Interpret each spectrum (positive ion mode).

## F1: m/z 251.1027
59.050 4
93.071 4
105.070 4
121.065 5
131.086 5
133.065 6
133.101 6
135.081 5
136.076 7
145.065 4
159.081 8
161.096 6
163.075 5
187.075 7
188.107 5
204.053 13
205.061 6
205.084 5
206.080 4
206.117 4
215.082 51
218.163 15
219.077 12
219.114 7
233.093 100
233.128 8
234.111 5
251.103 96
Ion formula C12H15N2O4+; adduct and structure open. Confidence 0.98. Eluted at 2.1 min.
Assigned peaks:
- 251.103: C12H15N2O4+ precursor
- 233.093: C12H13N2O3+
- 219.077: C11H11N2O3+
- 215.082: C12H11N2O2+
- 205.061: C10H9N2O3+
- 204.053: C10H8N2O3+•
- 163.075: C10H11O2+
- 161.096: C11H13O+
- 159.081: C11H11O+
- 145.065: C10H9O+
- 136.076: C8H10NO+
- 135.081: C9H11O+
- 133.101: C10H13+
- 133.065: C9H9O+
- 131.086: C10H11+
- 121.065: C8H9O+
- 105.070: C8H9+
- 93.071: C7H9+
- 59.050: C3H7O+

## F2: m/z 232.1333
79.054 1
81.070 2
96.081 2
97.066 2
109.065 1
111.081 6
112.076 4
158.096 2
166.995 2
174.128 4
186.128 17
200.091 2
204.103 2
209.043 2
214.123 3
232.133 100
Ion formula C14H18NO2+; adduct and structure open. Confidence 0.98. Eluted at 2.1 min.
Assigned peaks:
- 232.133: C14H18NO2+ precursor
- 214.123: C14H16NO+
- 204.103: C12H14NO2+
- 186.128: C13H16N+
- 174.128: C12H16N+
- 158.096: C11H12N+
- 112.076: C6H10NO+
- 111.081: C7H11O+
- 109.065: C7H9O+
- 97.066: C6H9O+
- 96.081: C6H10N+
- 81.070: C6H9+
- 79.054: C6H7+

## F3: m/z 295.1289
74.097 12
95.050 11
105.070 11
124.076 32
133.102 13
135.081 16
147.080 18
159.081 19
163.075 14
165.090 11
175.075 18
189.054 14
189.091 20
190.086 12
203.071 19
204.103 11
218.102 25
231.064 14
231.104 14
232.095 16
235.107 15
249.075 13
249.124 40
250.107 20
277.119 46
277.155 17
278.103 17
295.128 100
Ion formula C14H19N2O5+; adduct and structure open. Confidence 0.99. Eluted at 2.1 min.
Assigned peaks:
- 295.128: C14H19N2O5+ precursor
- 278.103: C14H16NO5+
- 277.119: C14H17N2O4+
- 250.107: C13H16NO4+
- 249.124: C13H17N2O3+
- 204.103: C12H14NO2+
- 203.071: C12H11O3+
- 190.086: C11H12NO2+
- 189.091: C12H13O2+
- 189.054: C11H9O3+
- 175.075: C11H11O2+
- 163.075: C10H11O2+
- 159.081: C11H11O+
- 147.080: C10H11O+
- 135.081: C9H11O+
- 133.102: C10H13+
- 124.076: C7H10NO+
- 105.070: C8H9+
- 95.050: C6H7O+
- 74.097: C4H12N+

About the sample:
Source given for the study: environmental samples
Mass spectrometer: Q Exactive HF
Preparation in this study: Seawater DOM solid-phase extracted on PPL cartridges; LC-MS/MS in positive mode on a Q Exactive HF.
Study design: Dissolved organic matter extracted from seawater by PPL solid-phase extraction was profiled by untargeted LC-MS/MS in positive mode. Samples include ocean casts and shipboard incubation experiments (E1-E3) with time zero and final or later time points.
Material: seawater dissolved organic matter
Extract: PPL solid-phase extraction
Setting: incubation experiment E2
Method: LC-MS/MS positive mode, Q Exactive HF
Project: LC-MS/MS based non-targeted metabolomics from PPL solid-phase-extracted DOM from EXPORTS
